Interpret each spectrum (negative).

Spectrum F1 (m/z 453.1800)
strong (>30%): 96.960 [HO4S-] 453.180 [C19H33O10S- (precursor)]
weak (<5%): 59.014 61.988 69.941 79.957 289.072
ID: Ion C19H33O10S-, likely [M-H]- of C19H34O10S; structure open. Energy setting: 27.5.

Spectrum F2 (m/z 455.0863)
strong (>30%): 96.960 [HO4S-] 455.086 [C16H23O13S- (precursor)]
medium (5-30%): 79.957 241.002 [C6H9O8S-]
weak (<5%): 80.965 95.952 152.986 180.981 [C4H5O6S-]
ID: Ion C16H23O13S-, likely [M-H]- of C16H24O13S; structure open. Class: Organooxygen compounds. Energy setting: 27.5.
Candidates for C16H24O13S [M-H]-, with the chance of each: COc1cc(C(O)C(CO)OC2OC(COS(=O)(=O)O)C(O)C(O)C2O)ccc1O (in silico): 0.13; COc1cc(C(O)C(O)CO)ccc1OC1OC(COS(=O)(=O)O)C(O)C(O)C1O (in silico): 0.06; not listed: 0.81

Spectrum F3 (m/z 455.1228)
strong (>30%): 96.960 [HO4S-] 455.122 [C17H27O12S- (precursor)]
medium (5-30%): 59.014 [C2H3O2-] 71.014 [C3H3O2-] 85.030 [C4H5O2-] 89.025 [C3H5O3-] 101.025 [C4H5O3-] 113.025 [C5H5O3-] 119.035 [C4H7O4-] 241.002 [C6H9O8S-] 375.166 [C17H27O9-]
weak (<5%): 58.006 73.029 [C3H5O2-] 79.957 83.014 [C4H3O2-] 95.952 99.009 119.050 [C8H7O-] 129.019 138.971 [C2H3O5S-] 163.041 [C9H7O3-] 376.170
ID: Ion C17H27O12S-, likely [M-H]- of C17H28O12S; structure open. Energy setting: 27.5.

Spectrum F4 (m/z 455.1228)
strong (>30%): 96.960 [HO4S-] 455.122 [C17H27O12S- (precursor)]
medium (5-30%): 59.014 [C2H3O2-] 71.014 [C3H3O2-] 85.030 [C4H5O2-] 89.024 [C3H5O3-] 101.025 [C4H5O3-] 113.025 [C5H5O3-] 119.035 [C4H7O4-] 241.002 [C6H9O8S-] 357.156 [C17H25O8-] 375.166 [C17H27O9-]
weak (<5%): 57.034 [C3H5O-] 73.030 [C3H5O2-] 79.957 83.014 [C4H3O2-] 95.014 99.009 [C4H3O3-] 138.971 [C2H3O5S-] 161.046 177.092 [C11H13O2-] 376.169
ID: Ion C17H27O12S-, likely [M-H]- of C17H28O12S; structure open. Energy setting: 27.5.

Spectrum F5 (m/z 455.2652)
strong (>30%): 71.014 [C3H3O2-] 75.009 [C2H3O3-] 177.041 [C6H9O6-] 277.217 [C18H29O2-] 455.265 [C24H39O8- (precursor)]
medium (5-30%): 57.034 [C3H5O-] 59.014 [C2H3O2-] 85.030 [C4H5O2-] 87.009 [C3H3O3-] 99.009 [C4H3O3-] 129.019 [C5H5O4-] 159.030 [C6H7O5-] 256.236
weak (<5%): 61.988 72.993 [C2HO3-] 78.959 89.025 [C3H5O3-] 115.921 255.233 [C16H31O2-] 257.239 258.242 278.220
ID: The ion is C24H39O8-. Energy setting: 27.5.

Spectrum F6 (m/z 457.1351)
strong (>30%): 133.066 [C9H9O-] 145.030 [C9H5O2-] 215.071 [C13H11O3-] 233.082 [C13H13O4-]
medium (5-30%): 59.014 [C2H3O2-] 71.014 [C3H3O2-] 85.030 [C4H5O2-] 89.024 [C3H5O3-] 96.960 101.024 [C4H5O3-] 113.025 [C5H5O3-] 117.035 [C8H5O-] 119.050 [C8H7O-] 161.061 [C10H9O2-] 173.061 [C11H9O2-] 203.072 [C12H11O3-] 247.061 [C13H11O5-] 259.061 [C14H11O5-] 277.071 [C14H13O6-] 395.135 [C19H23O9-] 439.125 [C20H23O11-] 457.141
ID: Ion C20H25O12-, likely [M-H]- of C20H26O12; structure open. Energy setting: 27.5.

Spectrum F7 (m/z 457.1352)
strong (>30%): 96.960 133.066 [C9H9O-] 145.030 [C9H5O2-] 215.071 [C13H11O3-] 233.082 [C13H13O4-] 457.139 [C20H25O12- (precursor)]
medium (5-30%): 59.014 [C2H3O2-] 71.014 [C3H3O2-] 85.030 [C4H5O2-] 89.025 [C3H5O3-] 101.025 [C4H5O3-] 113.025 [C5H5O3-] 119.050 [C8H7O-] 173.061 [C11H9O2-] 187.076 [C12H11O2-] 203.071 [C12H11O3-] 241.002 247.061 [C13H11O5-] 259.061 [C14H11O5-] 277.072 [C14H13O6-] 395.135 [C19H23O9-] 439.124 [C20H23O11-]
ID: Ion C20H25O12-, likely [M-H]- of C20H26O12; structure open. Energy setting: 27.5.

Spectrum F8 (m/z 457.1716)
strong (>30%): 59.014 [C2H3O2-]
medium (5-30%): 71.014 [C3H3O2-] 73.030 [C3H5O2-] 89.025 [C3H5O3-] 96.960 101.025 [C4H5O3-] 113.025 [C5H5O3-] 457.167 [C21H29O11- (precursor)]
weak (<5%): 83.014 85.030 98.956 119.035 161.046
ID: The ion is C21H29O11-. Energy setting: 27.5.

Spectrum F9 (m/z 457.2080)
strong (>30%): 59.014 [C2H3O2-] 96.960
medium (5-30%): 71.014 [C3H3O2-] 73.030 [C3H5O2-] 85.030 [C4H5O2-] 89.025 [C3H5O3-] 98.956 101.025 [C4H5O3-] 113.025 [C5H5O3-]
weak (<5%): 61.988 79.957 98.964 119.035 130.087 161.046 241.002 413.241
ID: The ion is C22H33O10-. Energy setting: 27.5.
Candidates for C21H32O8 [M+HCOO]-, with the chance of each: CC(=O)OCC1OC(OC(C)C=CC2C(C)=CC(=O)CC2(C)C)C(O)C(O)C1O: 0.43; CC(=O)OC1C(OC(C)C=CC2C(C)=CC(=O)CC2(C)C)OC(CO)C(O)C1O (in silico): 0.03; not listed: 0.54

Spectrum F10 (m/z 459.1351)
strong (>30%): 73.030 [C3H5O2-] 117.020 [C4H5O4-]
medium (5-30%): 59.014 [C2H3O2-] 71.014 [C3H3O2-] 85.030 [C4H5O2-] 89.024 [C3H5O3-] 96.960 101.025 [C4H5O3-] 113.025 [C5H5O3-] 116.929 119.035 [C4H7O4-] 149.046 [C5H9O5-] 179.056 [C6H11O6-] 341.109 [C12H21O11-]
weak (<5%): 99.009 [C4H3O3-] 118.051 161.046 191.019
ID: The ion is C16H27O15-. Energy setting: 27.5.

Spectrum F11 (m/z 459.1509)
strong (>30%): 123.045 [C7H7O2-] 153.056 [C8H9O3-]
medium (5-30%): 57.034 [C3H5O-] 96.960 315.109 [C14H19O8-] 357.119 [C16H21O9-]
weak (<5%): 59.014 101.025 124.048 154.059 373.118
ID: Ion C20H27O12-, likely [M-H]- of C20H28O12; structure open. Energy setting: 27.5.

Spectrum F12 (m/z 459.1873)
strong (>30%): 59.014 [C2H3O2-] 85.030 [C4H5O2-] 96.960 183.139 [C11H19O2-] 415.197 [C20H31O9-] 459.185 [C21H31O11- (precursor)]
medium (5-30%): 57.035 [C3H5O-] 61.988 71.014 [C3H3O2-] 72.993 [C2HO3-] 75.009 [C2H3O3-] 87.009 [C3H3O3-] 95.014 [C5H3O2-] 98.956 99.009 [C4H3O3-] 113.025 [C5H5O3-] 165.129 [C11H17O-] 184.143 209.118 [C12H17O3-] 227.129 [C12H19O4-] 241.003 416.200
ID: Ion C21H31O11-, likely [M-H]- of C21H32O11; structure open. Energy setting: 27.5.

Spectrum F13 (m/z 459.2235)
strong (>30%): 59.014 [C2H3O2-] 73.030 [C3H5O2-] 85.030 [C4H5O2-] 96.960
medium (5-30%): 57.034 [C3H5O-] 71.014 [C3H3O2-] 83.014 [C4H3O2-] 89.024 [C3H5O3-] 101.025 [C4H5O3-] 111.009 [C5H3O3-] 113.024 [C5H5O3-] 121.030 [C7H5O2-] 129.020 [C5H5O4-] 147.030 [C5H7O5-] 149.046 [C5H9O5-] 161.046 [C6H9O5-] 179.108 [C11H15O2-] 191.020 [C6H7O7-] 313.056
weak (<5%): 79.958 87.009 [C3H3O3-] 241.003
ID: Ion C22H35O10-, likely [M-H]- of C22H36O10; structure open. Energy setting: 27.5.

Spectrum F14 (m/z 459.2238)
strong (>30%): 59.014 [C2H3O2-]
medium (5-30%): 71.014 [C3H3O2-] 73.030 [C3H5O2-] 85.030 [C4H5O2-] 89.025 [C3H5O3-] 96.960 101.025 [C4H5O3-] 113.025 [C5H5O3-]
weak (<5%): 57.035 [C3H5O-] 83.014 [C4H3O2-] 119.035 121.030 129.020 163.040 179.057
ID: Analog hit: Geranyl 6-O-alpha-L-arabinofuranosyl-beta-D-glucopyranoside | CC(C)=CCCC(C)=CCOC1OC(COC2OC(CO)C(O)C2O)C(O)C(O)C1O | [M-H]- | delta +12.0000 | +C. That gives C22H36O10 ([M-H]-). The scaffold is a hypothesis. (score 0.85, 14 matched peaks). Energy setting: 27.5.

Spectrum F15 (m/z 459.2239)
strong (>30%): 59.014 [C2H3O2-]
medium (5-30%): 71.014 [C3H3O2-] 85.030 [C4H5O2-] 96.960 101.025 [C4H5O3-] 113.025 [C5H5O3-]
weak (<5%): 61.988 73.029 89.024 [C3H5O3-] 161.046 327.217 399.240 417.250
ID: Ion C22H35O10-, likely [M-H]- of C22H36O10; structure open. Energy setting: 27.5.

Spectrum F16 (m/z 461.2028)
strong (>30%): 59.014 [C2H3O2-] 71.014 [C3H3O2-] 89.025 [C3H5O3-] 101.025 [C4H5O3-] 155.035 [C7H7O4-]
medium (5-30%): 57.034 [C3H5O-] 73.030 [C3H5O2-] 85.030 [C4H5O2-] 87.009 [C3H3O3-] 96.960 113.025 [C5H5O3-] 119.035 [C4H7O4-] 140.012 [C6H4O4-•] 143.035 [C6H7O4-] 161.046 [C6H9O5-] 179.056 [C6H11O6-] 221.118 [C13H17O3-] 317.088 [C13H17O9-] 401.182 [C19H29O9-] 461.204 [C21H33O11- (precursor)]
weak (<5%): 149.046 [C5H9O5-] 203.108 [C13H15O2-]
ID: The ion is C21H33O11-. Energy setting: 27.5.

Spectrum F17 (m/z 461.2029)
strong (>30%): 59.014 [C2H3O2-] 71.014 [C3H3O2-] 101.025 [C4H5O3-] 401.182 [C19H29O9-]
medium (5-30%): 57.034 [C3H5O-] 73.030 [C3H5O2-] 83.014 [C4H3O2-] 85.030 [C4H5O2-] 89.025 [C3H5O3-] 95.014 [C5H3O2-] 96.960 99.009 [C4H3O3-] 113.025 [C5H5O3-] 119.035 [C4H7O4-] 161.046 [C6H9O5-] 165.093 [C10H13O2-] 179.108 [C11H15O2-] 181.087 [C10H13O3-] 221.118 [C13H17O3-] 239.129 [C13H19O4-] 257.011 402.185
ID: The ion is C21H33O11-. Energy setting: 27.5.

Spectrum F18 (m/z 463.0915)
strong (>30%): 96.960 [HO4S-] 241.002 [C6H9O8S-] 463.092 [C18H23O12S- (precursor)]
medium (5-30%): 59.014 [C2H3O2-] 79.957 138.971 [C2H3O5S-] 198.992 [C4H7O7S-]
weak (<5%): 71.014 80.965 85.030 95.952 101.025 121.030 134.037 153.023 177.041 221.082
ID: Ion C18H23O12S-, likely [M-H]- of C18H24O12S; structure open. Energy setting: 27.5.

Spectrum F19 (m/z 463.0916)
strong (>30%): 93.035 [C6H5O-] 96.960 [HO4S-] 137.025 [C7H5O3-] 183.139 [C11H19O2-] 325.060 [C11H17O9S-] 463.092 [C18H23O12S- (precursor)]
medium (5-30%): 59.014 [C2H3O2-] 71.014 [C3H3O2-] 79.957 85.030 [C4H5O2-] 95.952 101.024 [C4H5O3-] 165.129 [C11H17O-] 177.041 [C6H9O6-] 227.129 [C12H19O4-] 241.003 [C6H9O8S-] 256.997 [C6H9O9S-] 343.070 [C11H19O10S-]
weak (<5%): 138.028 184.143 253.093 [C9H17O8-] 300.027
ID: The ion is C18H23O12S-. Energy setting: 27.5.

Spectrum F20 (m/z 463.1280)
strong (>30%): 96.960 [HO4S-] 463.128 [C19H27O11S- (precursor)]
medium (5-30%): 59.014 [C2H3O2-] 79.957 137.097 [C9H13O-] 163.113 [C11H15O-] 203.108 [C13H15O2-]
weak (<5%): 71.014 [C3H3O2-] 73.030 80.965 85.030 [C4H5O2-] 89.025 95.952 101.025 [C4H5O3-] 113.025 138.971 221.119 225.007 241.002 [C6H9O8S-] 259.012 301.036 383.171
ID: Ion C19H27O11S-, likely [M-H]- of C19H28O11S; structure open. Energy setting: 27.5.

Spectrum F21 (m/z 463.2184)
strong (>30%): 183.139 [C11H19O2-] 463.218 [C21H35O11- (precursor)]
medium (5-30%): 59.014 [C2H3O2-] 96.960 137.025 [C7H5O3-] 165.129 [C11H17O-] 184.142 227.129 [C12H19O4-] 253.093 [C9H17O8-]
weak (<5%): 71.014 89.025 93.035 101.024 325.060
ID: Ion C21H35O11-, likely [M-H]- of C21H36O11; structure open. Energy setting: 27.5.

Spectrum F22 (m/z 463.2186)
strong (>30%): 183.139 [C11H19O2-] 463.218 [C21H35O11- (precursor)]
medium (5-30%): 59.014 [C2H3O2-] 71.014 [C3H3O2-] 101.025 [C4H5O3-] 165.129 [C11H17O-] 184.143 227.129 [C12H19O4-] 253.093 [C9H17O8-]
weak (<5%): 85.030 89.024 [C3H5O3-] 96.960 113.025
ID: Ion C21H35O11-, likely [M-H]- of C21H36O11; structure open. Energy setting: 27.5.

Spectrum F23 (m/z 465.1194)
strong (>30%): 96.960 189.019 217.014 341.067 [C18H13O7-]
medium (5-30%): 59.014 [C2H3O2-] 85.030 [C4H5O2-] 108.022 [C6H4O2-•] 109.030 [C6H5O2-] 123.045 [C7H7O2-] 151.040 [C8H7O3-] 177.019 [C9H5O4-] 190.027 [C10H6O4-•] 191.035 [C10H7O4-] 203.035 [C11H7O4-] 216.006 219.030 [C11H7O5-] 231.030 [C12H7O5-] 342.070 355.082 [C19H15O7-]
weak (<5%): 79.957 147.045 [C9H7O2-] 175.040 [C10H7O3-]
ID: Ion C25H21O9-, likely [M-H]- of C25H22O9; structure open. Energy setting: 27.5.

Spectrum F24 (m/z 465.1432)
strong (>30%): 96.960 [HO4S-] 465.143 [C19H29O11S- (precursor)]
medium (5-30%): 241.002 [C6H9O8S-]
weak (<5%): 79.957 180.981
ID: The ion is C19H29O11S-. Energy setting: 27.5.

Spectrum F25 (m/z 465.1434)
strong (>30%): 96.960 [HO4S-] 465.144 [C19H29O11S- (precursor)]
medium (5-30%): 241.002 [C6H9O8S-]
weak (<5%): 59.014 71.014 79.958 95.953 101.025 138.971 150.971
ID: Ion C19H29O11S-, likely [M-H]- of C19H30O11S; structure open. Energy setting: 27.5.

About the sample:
Species named by the depositors: Pithecellobium dulce
Mass spectrometer: Q Exactive
Data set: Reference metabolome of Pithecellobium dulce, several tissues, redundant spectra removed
